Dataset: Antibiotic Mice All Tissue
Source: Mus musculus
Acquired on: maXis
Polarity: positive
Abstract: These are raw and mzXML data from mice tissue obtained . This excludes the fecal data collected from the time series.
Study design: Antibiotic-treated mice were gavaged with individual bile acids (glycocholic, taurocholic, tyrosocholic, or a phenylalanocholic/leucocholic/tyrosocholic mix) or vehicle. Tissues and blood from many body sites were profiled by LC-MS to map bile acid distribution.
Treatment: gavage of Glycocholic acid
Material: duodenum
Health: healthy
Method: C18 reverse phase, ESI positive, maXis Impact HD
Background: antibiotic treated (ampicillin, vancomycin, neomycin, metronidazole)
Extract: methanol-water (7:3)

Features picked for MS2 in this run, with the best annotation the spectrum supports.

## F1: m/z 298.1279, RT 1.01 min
m/z 87.032 (25)  m/z 91.053 (40)(C7H7+)  m/z 103.055 (57)(C8H7+)  m/z 104.060 (12)  m/z 105.072 (45)(C8H9+)  m/z 107.053 (28)  m/z 117.068 (26)  m/z 118.066 (12)(C8H8N+)  m/z 120.079 (75)  m/z 128.066 (11)  m/z 130.064 (66)(C9H8N+)  m/z 131.052 (27)  m/z 132.081 (77)(C9H10N+)  m/z 133.083 (25)  m/z 134.098 (16)(C9H12N+)  m/z 136.074 (16)  m/z 144.081 (64)(C10H10N+)  m/z 146.054 (16)  m/z 147.110 (12)  m/z 156.081 (31)(C11H10N+)  m/z 162.091 (18)(C10H12NO+)  m/z 168.071 (12)  m/z 170.096 (18)(C12H12N+)  m/z 174.091 (14)(C11H12NO+)  m/z 198.087 (26)  m/z 216.099 (29)  m/z 234.112 (100)(C13H16NO3+ (CH2O2 + H2O lost))  m/z 262.108 (13)(C14H16NO4+ (2 H2O lost))
Call: Ion C14H20NO6+, likely [M+H]+ of C14H19NO6; structure open. Likely class: Carboxylic acids and derivatives.
Structure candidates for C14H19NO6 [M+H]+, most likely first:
O=C(O)C(Cc1ccccc1)NCC1(O)OCC(O)C1O: 0.28
O=CC(NC(Cc1ccccc1)C(=O)O)C(O)C(O)CO (in silico): 0.05
O=C(O)C(Cc1ccccc1)N=CC(O)C(O)C(O)CO (in silico): 0.03
not listed: 0.64

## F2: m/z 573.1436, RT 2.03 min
m/z 84.083 (6)  m/z 97.028 (39)(C5H5O2+)  m/z 112.049 (36)  m/z 129.100 (6)  m/z 130.051 (5)  m/z 136.062 (100)  m/z 147.077 (5)(C5H11N2O3+)  m/z 149.026 (5)  m/z 181.108 (6)  m/z 186.090 (7)  m/z 196.083 (4)  m/z 211.119 (5)  m/z 213.018 (5)  m/z 213.087 (7)  m/z 216.133 (5)  m/z 220.019 (5)  m/z 226.081 (9)  m/z 232.080 (7)  m/z 264.113 (6)  m/z 272.172 (5)  m/z 336.055 (6)  m/z 348.032 (5)  m/z 348.074 (50)  m/z 349.076 (7)  m/z 350.110 (5)  m/z 353.216 (6)  m/z 426.273 (5)  m/z 462.091 (7)
Call: [M+H]+ of C19H25N8O11P; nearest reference Nc1ccn(C2OC(CO)C(OP(=O)(O)OCC3OC(n4cnc5c(N)ncnc54)C(O)C3O)C2O)c(=O)n1, or a close isomer. Compound class: Purine nucleotides.

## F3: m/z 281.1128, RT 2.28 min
m/z 91.054 (10)(C7H7+)  m/z 92.058 (11)  m/z 98.065 (6)  m/z 103.055 (35)(C8H7+)  m/z 119.075 (7)  m/z 120.080 (100)(C8H10N+)  m/z 121.090 (6)  m/z 136.062 (6)(C4H10NO4+)  m/z 149.020 (7)(C3H5N2O5+)  m/z 154.062 (6)  m/z 155.065 (6)(C3H11N2O5+)  m/z 155.090 (6)  m/z 157.079 (6)  m/z 166.084 (11)  m/z 172.073 (9)  m/z 173.049 (7)  m/z 173.076 (6)  m/z 180.067 (7)(C9H10NO3+)  m/z 181.150 (8)  m/z 182.138 (6)  m/z 224.112 (7)
Call: Ion C13H17N2O5+, likely [M+H]+ of C13H16N2O5; structure open. Likely class: Carboxylic acids and derivatives.
Structure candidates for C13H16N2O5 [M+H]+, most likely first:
H-phe-asp-oh, NC(Cc1ccccc1)C(=O)NC(CC(=O)O)C(=O)O: 0.29
Asp-Phe, NC(CC(=O)O)C(=O)NC(Cc1ccccc1)C(=O)O: 0.10
not listed: 0.61

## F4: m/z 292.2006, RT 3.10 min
m/z 84.082 (5)(C5H10N+)  m/z 91.054 (8)(C7H7+)  m/z 110.070 (10)(C5H8N3+)  m/z 119.050 (32)(C8H7O+)  m/z 147.044 (100)(C9H7O2+)  m/z 148.046 (8)  m/z 204.102 (19)(C12H14NO2+ (C4H12N2 lost))
Call: Ion C16H26N3O2+, likely [M+H]+ of C16H25N3O2; structure open.
Structure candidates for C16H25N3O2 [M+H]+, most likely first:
p-Coumaroyl spermidine, NCCCNCCCCNC(=O)C=Cc1ccc(O)cc1: 0.18
NCCCCNCCCNC(=O)C=Cc1ccc(O)cc1 (in silico): 0.16
not listed: 0.66

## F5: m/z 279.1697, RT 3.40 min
m/z 84.042 (9)  m/z 84.080 (49)(C5H10N+)  m/z 93.069 (13)(C7H9+)  m/z 95.058 (14)  m/z 98.060 (5)(C5H8NO+)  m/z 103.054 (56)(C8H7+)  m/z 104.057 (6)  m/z 110.070 (54)  m/z 111.079 (10)(C7H11O+)  m/z 115.085 (8)(C5H11N2O+)  m/z 118.059 (5)  m/z 120.081 (100)(C8H10N+)  m/z 121.081 (8)  m/z 127.088 (7)(C6H11N2O+)  m/z 129.102 (11)(C6H13N2O+)  m/z 130.087 (7)(C6H12NO2+)  m/z 136.079 (8)  m/z 141.102 (10)(C7H13N2O+)  m/z 147.093 (5)(C9H11N2+)  m/z 147.115 (6)  m/z 156.074 (5)  m/z 163.081 (6)  m/z 166.065 (7)(C12H8N+)  m/z 175.117 (6)  m/z 178.049 (6)(C9H8NO3+)  m/z 178.134 (9)  m/z 196.065 (8)  m/z 196.111 (6)(C14H14N+ (CH9NO3 lost))
Call: Ion C15H23N2O3+, likely [M+H]+ of C15H22N2O3; structure open. Likely class: Carboxylic acids and derivatives.

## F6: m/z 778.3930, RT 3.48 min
m/z 136.073 (6)(C3H10N3O3+)  m/z 157.095 (7)  m/z 173.127 (13)  m/z 183.149 (52)(C10H19N2O+)  m/z 184.151 (9)  m/z 187.067 (7)  m/z 201.120 (15)  m/z 205.085 (9)  m/z 211.142 (35)  m/z 212.142 (17)(C15H18N+)  m/z 215.139 (8)(C10H19N2O3+)  m/z 227.104 (8)  m/z 228.171 (6)(C11H22N3O2+)  m/z 293.108 (15)  m/z 294.114 (6)  m/z 298.173 (27)  m/z 368.139 (18)  m/z 374.208 (28)  m/z 375.187 (10)  m/z 411.261 (12)  m/z 412.267 (8)  m/z 503.250 (20)  m/z 575.330 (9)  m/z 578.279 (100)  m/z 579.283 (28)  m/z 580.299 (9)  m/z 776.405 (9)  m/z 778.392 (17)(C36H56N7O12+ precursor)
Call: Ion C36H56N7O12+, likely [M+H]+ of C36H55N7O12; structure open. Likely class: Polypeptides.

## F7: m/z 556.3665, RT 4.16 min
m/z 86.094 (5)  m/z 110.070 (5)(C5H8N3+)  m/z 120.080 (7)(C8H10N+)  m/z 126.019 (18)(C5H4NO3+)  m/z 129.100 (9)  m/z 132.099 (11)  m/z 143.116 (6)  m/z 147.114 (8)(C6H15N2O2+)  m/z 175.154 (5)(C7H19N4O+)  m/z 185.128 (9)(C9H17N2O2+)  m/z 187.143 (100)  m/z 188.149 (8)(C7H18N5O+)  m/z 199.181 (5)(C11H23N2O+)  m/z 215.139 (33)(C10H19N2O3+)  m/z 216.141 (8)  m/z 217.131 (5)(C8H17N4O3+)  m/z 227.176 (6)(C12H23N2O2+)  m/z 229.153 (73)(C11H21N2O3+)  m/z 230.152 (13)  m/z 307.033 (5)  m/z 337.245 (7)  m/z 355.260 (5)  m/z 462.260 (9)  m/z 480.280 (7)  m/z 518.220 (5)  m/z 519.250 (7)  m/z 536.238 (12)  m/z 554.249 (26)
Call: Ion C27H50N5O7+, likely [M+H]+ of C27H49N5O7; structure open. Likely class: Polypeptides.

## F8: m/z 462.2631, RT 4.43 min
m/z 126.021 (100)(C2H8NO3S+)  m/z 131.082 (12)  m/z 133.098 (14)  m/z 143.082 (12)  m/z 145.097 (16)  m/z 157.097 (24)  m/z 159.115 (23)  m/z 169.097 (15)  m/z 171.117 (18)(C13H15+)  m/z 183.112 (15)  m/z 185.094 (16)(C13H13O+)  m/z 185.130 (26)  m/z 187.146 (16)  m/z 199.146 (31)  m/z 208.060 (38)(C10H10NO4+)  m/z 209.130 (42)  m/z 211.148 (22)(C16H19+)  m/z 213.131 (11)(C12H21OS+)  m/z 213.162 (18)(C16H21+)  m/z 225.165 (12)  m/z 227.138 (44)  m/z 227.178 (15)(C17H23+)  m/z 239.174 (13)  m/z 241.190 (12)  m/z 309.249 (11)  m/z 319.239 (29)(C24H31+)  m/z 337.246 (36)  m/z 462.266 (21)(C26H40NO4S+ precursor)
Call: Ion formula C26H40NO4S+; adduct and structure open. Possibly formed in the source.

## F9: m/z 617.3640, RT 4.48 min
m/z 84.083 (10)  m/z 86.095 (13)(C5H12N+)  m/z 166.086 (10)(C9H12NO2+)  m/z 183.148 (10)  m/z 196.143 (15)  m/z 197.126 (28)(C5H17N4O4+)  m/z 211.141 (9)(C6H19N4O4+)  m/z 214.118 (14)(C9H16N3O3+)  m/z 214.152 (91)  m/z 215.145 (18)(C15H19O+)  m/z 224.138 (32)(C11H18N3O2+)  m/z 225.132 (17)  m/z 242.149 (63)  m/z 263.134 (100)(C9H19N4O5+)  m/z 264.140 (10)(C18H18NO+)  m/z 292.202 (11)  m/z 338.199 (14)  m/z 355.232 (42)  m/z 356.212 (10)  m/z 356.243 (10)  m/z 393.964 (14)  m/z 415.970 (13)  m/z 455.981 (10)  m/z 462.261 (9)  m/z 475.994 (13)  m/z 477.990 (19)  m/z 540.000 (29)  m/z 558.011 (14)
Call: Ion C31H49N6O7+, likely [M+H]+ of C31H48N6O7; structure open. Likely class: Polypeptides.

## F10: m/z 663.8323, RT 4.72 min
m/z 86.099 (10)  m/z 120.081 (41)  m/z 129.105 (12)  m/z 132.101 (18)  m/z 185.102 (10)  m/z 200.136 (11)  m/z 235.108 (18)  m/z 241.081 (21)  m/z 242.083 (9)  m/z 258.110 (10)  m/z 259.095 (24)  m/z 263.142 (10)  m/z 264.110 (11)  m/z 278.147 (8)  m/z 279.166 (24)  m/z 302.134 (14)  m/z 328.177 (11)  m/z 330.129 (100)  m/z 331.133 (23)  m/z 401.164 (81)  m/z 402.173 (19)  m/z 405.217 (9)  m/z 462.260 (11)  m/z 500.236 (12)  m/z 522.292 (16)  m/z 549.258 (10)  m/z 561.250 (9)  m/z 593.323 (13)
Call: Unknown.

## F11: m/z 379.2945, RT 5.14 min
m/z 91.054 (33)(C7H7+)  m/z 105.070 (40)(C8H9+)  m/z 117.072 (31)  m/z 119.085 (37)(C9H11+)  m/z 128.059 (39)  m/z 129.069 (36)(C10H9+)  m/z 131.084 (27)(C10H11+)  m/z 133.064 (31)(C9H9O+)  m/z 135.079 (57)(C9H11O+)  m/z 147.081 (100)(C10H11O+)  m/z 149.059 (35)(C9H9O2+)  m/z 151.072 (41)  m/z 157.102 (39)(C12H13+)  m/z 161.096 (57)(C11H13O+)  m/z 163.076 (66)(C10H11O2+)  m/z 164.067 (31)  m/z 171.115 (26)(C8H15N2O2+)  m/z 175.074 (62)(C11H11O2+)  m/z 175.109 (76)(C7H15N2O3+)  m/z 185.096 (59)(C13H13O+)  m/z 185.130 (28)  m/z 189.089 (31)(C12H13O2+)  m/z 199.111 (35)(C14H15O+)  m/z 203.109 (25)  m/z 206.116 (26)(C12H16NO2+)  m/z 227.177 (33)(C12H23N2O2+)  m/z 245.188 (36)  m/z 344.259 (51)(C22H34NO2+ (H2O + NH3 lost))
Call: Formula C22H38N2O3 ([M+H]+), rings plus double bonds: 5. No structure assigned.

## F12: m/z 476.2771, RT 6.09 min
m/z 93.069 (18)(C7H9+)  m/z 95.086 (20)(C7H11+)  m/z 98.985 (18)(H4O4P+)  m/z 105.073 (9)  m/z 107.086 (22)(C8H11+)  m/z 109.102 (18)(C8H13+)  m/z 110.072 (6)  m/z 111.081 (6)(C7H11O+)  m/z 119.085 (8)(C9H11+)  m/z 121.101 (21)(C9H13+)  m/z 131.088 (16)  m/z 133.097 (7)  m/z 135.115 (18)  m/z 136.118 (10)  m/z 145.101 (10)(C11H13+)  m/z 149.135 (10)  m/z 155.009 (16)(C3H8O5P+)  m/z 157.103 (6)(C12H13+)  m/z 163.142 (6)  m/z 173.025 (10)  m/z 175.150 (10)(C13H19+)  m/z 261.218 (7)  m/z 262.228 (6)  m/z 271.186 (12)  m/z 304.264 (41)(C20H34NO+)  m/z 305.272 (9)  m/z 335.259 (100)(C21H35O3+)  m/z 336.261 (40)
Call: Level 3: LPE 18:3 | C23H42NO7P | [M+H]+.

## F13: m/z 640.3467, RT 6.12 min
m/z 95.085 (4)(C7H11+)  m/z 105.069 (5)(C8H9+)  m/z 107.085 (5)(C8H11+)  m/z 188.089 (10)  m/z 203.178 (4)(C15H23+)  m/z 220.033 (10)  m/z 268.056 (5)(C8H15NO7P+)  m/z 286.078 (5)  m/z 286.991 (15)  m/z 301.167 (4)(C15H25O6+)  m/z 337.276 (100)(C21H37O3+)  m/z 338.276 (27)  m/z 339.286 (5)(C21H39O3+)  m/z 361.271 (5)(C23H37O3+)
Call: Ion formula C29H55NO12P+; adduct and structure open. Likely class: Glycerophospholipids.

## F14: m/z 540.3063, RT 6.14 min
m/z 86.097 (8)(C5H12N+)  m/z 95.085 (5)(C7H11+)  m/z 104.108 (95)(C5H14NO+)  m/z 146.981 (50)(C2H5NaO4P+)  m/z 184.072 (43)  m/z 335.257 (20)  m/z 336.262 (5)  m/z 481.233 (100)(C23H39NaO7P+ (C3H9N lost))  m/z 482.236 (38)  m/z 483.237 (5)  m/z 540.311 (6)(C26H48NNaO7P+ precursor)
Call: Ion formula C26H48NNaO7P+; adduct and structure open. Likely class: Glycerophospholipids.

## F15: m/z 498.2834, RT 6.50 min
m/z 88.041 (6)(C3H6NO2+)  m/z 98.984 (13)(H4O4P+)  m/z 155.010 (24)(C3H8O5P+)  m/z 173.020 (10)(C3H10O6P+)  m/z 184.073 (10)(C5H15NO4P+)  m/z 239.238 (5)(C16H31O+)  m/z 313.274 (100)(C19H37O3+)  m/z 314.278 (18)  m/z 326.267 (9)(C19H36NO3+)
Call: Ion formula C22H45NO9P+; adduct and structure open. Likely class: Glycerophospholipids.

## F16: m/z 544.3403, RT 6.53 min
m/z 86.097 (7)(C5H12N+)  m/z 104.108 (20)(C5H14NO+)  m/z 123.042 (8)  m/z 146.981 (7)  m/z 184.074 (100)  m/z 185.074 (5)  m/z 337.273 (7)(C21H37O3+)  m/z 473.200 (6)  m/z 483.249 (23)  m/z 484.252 (9)
Call: Ion formula C28H51NO7P+; adduct and structure open. Likely class: Glycerophospholipids.

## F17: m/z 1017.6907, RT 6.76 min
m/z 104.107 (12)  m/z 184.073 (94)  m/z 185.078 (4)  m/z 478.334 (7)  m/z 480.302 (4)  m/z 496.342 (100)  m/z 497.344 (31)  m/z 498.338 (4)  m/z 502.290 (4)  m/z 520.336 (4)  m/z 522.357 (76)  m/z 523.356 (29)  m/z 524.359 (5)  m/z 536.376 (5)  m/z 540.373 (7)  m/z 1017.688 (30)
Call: No annotation.

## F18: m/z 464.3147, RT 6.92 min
m/z 95.086 (6)  m/z 98.983 (9)  m/z 155.011 (15)  m/z 292.299 (100)(C20H38N+)  m/z 293.303 (21)  m/z 310.311 (37)(C20H40NO+)  m/z 464.309 (5)(C23H47NO6P+ precursor)
Call: Level 3: C23H46NO6P | [M+H]+ | LPE O-18:2 or isomer. Belongs to ether lysophosphatidylethanolamine.

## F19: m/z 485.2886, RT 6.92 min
m/z 98.986 (13)  m/z 155.009 (21)(C3H8O5P+)  m/z 173.023 (9)  m/z 176.995 (5)  m/z 239.239 (5)(C16H31O+)  m/z 313.275 (100)(C19H37O3+)  m/z 314.275 (21)  m/z 315.279 (4)  m/z 443.255 (9)
Call: C22H45O9P, [M+H]+: LPG 16:0 or an isomer (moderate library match). Compound class: lysophosphatidylglycerol.

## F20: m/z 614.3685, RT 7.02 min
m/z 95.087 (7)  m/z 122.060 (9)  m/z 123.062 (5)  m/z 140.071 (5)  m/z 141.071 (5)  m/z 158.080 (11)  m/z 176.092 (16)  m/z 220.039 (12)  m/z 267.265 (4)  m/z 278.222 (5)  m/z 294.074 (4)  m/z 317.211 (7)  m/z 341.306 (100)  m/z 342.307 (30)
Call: Not annotated.

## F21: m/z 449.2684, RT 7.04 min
m/z 81.070 (7)(C6H9+)  m/z 95.085 (6)(C7H11+)  m/z 109.102 (10)(C8H13+)  m/z 113.001 (100)(CH6O4P+)  m/z 117.069 (4)(C9H9+)  m/z 121.102 (6)(C9H13+)  m/z 123.121 (6)  m/z 137.096 (4)(C9H13O+)  m/z 147.117 (7)(C11H15+)  m/z 161.134 (6)(C12H17+)  m/z 169.027 (69)  m/z 170.028 (7)  m/z 175.150 (5)(C13H19+)  m/z 187.038 (6)  m/z 337.277 (31)(C21H37O3+)  m/z 338.277 (7)  m/z 428.401 (5)
Call: Ion C22H42O7P+, likely [M+H]+ of C22H41O7P; structure open. Likely class: Glycerophospholipids.
Structure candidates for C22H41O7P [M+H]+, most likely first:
CCCCCC=CCC=CCCCCCCCC(=O)OCC(O)COP(=O)(O)OC: 0.48
CCCCCC=CCC=CCCCCCCCC(=O)OC(CO)COP(=O)(O)OC (in silico): 0.05
not listed: 0.47

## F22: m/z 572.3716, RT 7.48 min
m/z 86.098 (8)(C5H12N+)  m/z 95.089 (6)  m/z 104.032 (4)  m/z 104.108 (52)(C5H14NO+)  m/z 105.108 (9)  m/z 146.983 (39)  m/z 184.072 (5)  m/z 367.313 (7)  m/z 367.337 (10)  m/z 368.325 (8)  m/z 513.299 (100)(C25H47NaO7P+ (C3H9N lost))  m/z 514.299 (29)  m/z 515.295 (7)  m/z 572.372 (12)(C28H56NNaO7P+ precursor)
Call: Ion C28H56NNaO7P+, likely [M+Na]+ of C28H56NO7P; structure open. Likely class: Glycerophospholipids.
